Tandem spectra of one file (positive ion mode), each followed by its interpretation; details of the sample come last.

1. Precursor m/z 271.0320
92.0487=4.1[C6H6N+] 108.0436=17.6[C6H6NO+] 109.0477=1.2 110.0566=1.4 116.0273=2.9[C3H6N3S+]
156.0110=100.0[C6H6NO2S+] 157.0171=5.6 158.0056=3.5 271.0325=55.6[C9H11N4O2S2+ (precursor)]
What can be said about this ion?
Neutral formula C9H10N4O2S2 ([M+H]+); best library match sulfamethizole, SMILES Cc1nnc(NS(=O)(=O)c2ccc(N)cc2)s1. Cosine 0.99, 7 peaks. It comes off at 127 s.

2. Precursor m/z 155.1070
79.0545=10.1[C6H7+ loss of C3H8O2] 85.0203=4.3 93.0692=6.5[C7H9+ loss of C2H6O2] 95.0852=37.3[C7H11+ loss of C2H4O2] 99.0800=14.0[C6H11O+ loss of C3H4O]
101.0621=4.3 109.1005=22.4[C8H13+ loss of CH2O2] 113.0587=6.8[C6H9O2+ loss of C3H6] 116.9744=4.8 119.0796=7.2
120.0853=8.9 125.0651=5.5 126.9545=4.1 132.0414=4.3 132.9787=6.7
137.0963=6.8[C9H13O+ loss of H2O] 141.0900=4.3[C8H13O2+ loss of CH2] 155.1069=100.0[C9H15O2+ (precursor)]
Annotation?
The ion is C9H15O2+. It comes off at 204 s.
Candidates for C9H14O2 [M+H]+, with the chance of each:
  0.07 5-pentyl-3H-furan-2-one, CCCCCC1=CCC(=O)O1
  0.03 5-methyl-1-oxaspiro[3.5]nonan-2-one, CC1CCCCC12CC(=O)O2
  0.90 other

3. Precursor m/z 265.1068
110.0670=9.5 115.0594=14.2 117.0685=8.2 139.1108=11.5 145.0610=12.5
146.0663=7.6 155.0624=7.6 173.0601=100.0[C11H9O2+ loss of C3H8O3] 174.0701=10.9 185.0712=9.5
190.0598=32.6 203.0663=9.9 205.0855=58.6[C12H13O3+ loss of C2H4O2] 210.1237=8.9 217.0883=15.1
231.0476=7.9 235.0997=17.4 249.1453=12.5
Identity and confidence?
The ion is C14H17O5+. It comes off at 175 s.

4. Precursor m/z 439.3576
81.0699=6.2[C6H9+] 109.1004=6.9[C8H13+] 135.1194=5.7 149.1335=6.6 153.0920=6.1
189.1668=8.3 191.1788=65.4[C14H23+] 194.2058=5.9 203.1820=34.7 204.1791=6.7
205.1938=32.7[C15H25+] 235.1550=6.2 247.1758=15.2 249.1854=26.6[C16H25O2+] 261.1882=9.3
422.3459=9.6 437.3152=7.1 439.3589=100.0[C30H47O2+ (precursor)]
Identity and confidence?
The ion is C30H47O2+. It comes off at 463 s.
Candidates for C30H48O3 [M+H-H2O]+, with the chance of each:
  0.15 Maprounic acid b805169k075, CC1CCC2(C)CCC3(C)C(=CCC4C5(C)CCC(O)C(C)(C)C5CCC43C)C2C1C(=O)O
  0.08 Dulcioic acid, CC1C(C(=O)O)CCC2(C)CCC3(C)C(=CCC4C5(C)CCC(O)C(C)(C)C5CCC43C)C12
  0.05 Ursolic acid (Malol), CC1CC(C(=O)O)C2CCC3(C)C(=CCC4C5(C)CCC(O)C(C)(C)C5CCC43C)C2C1C
  0.72 other
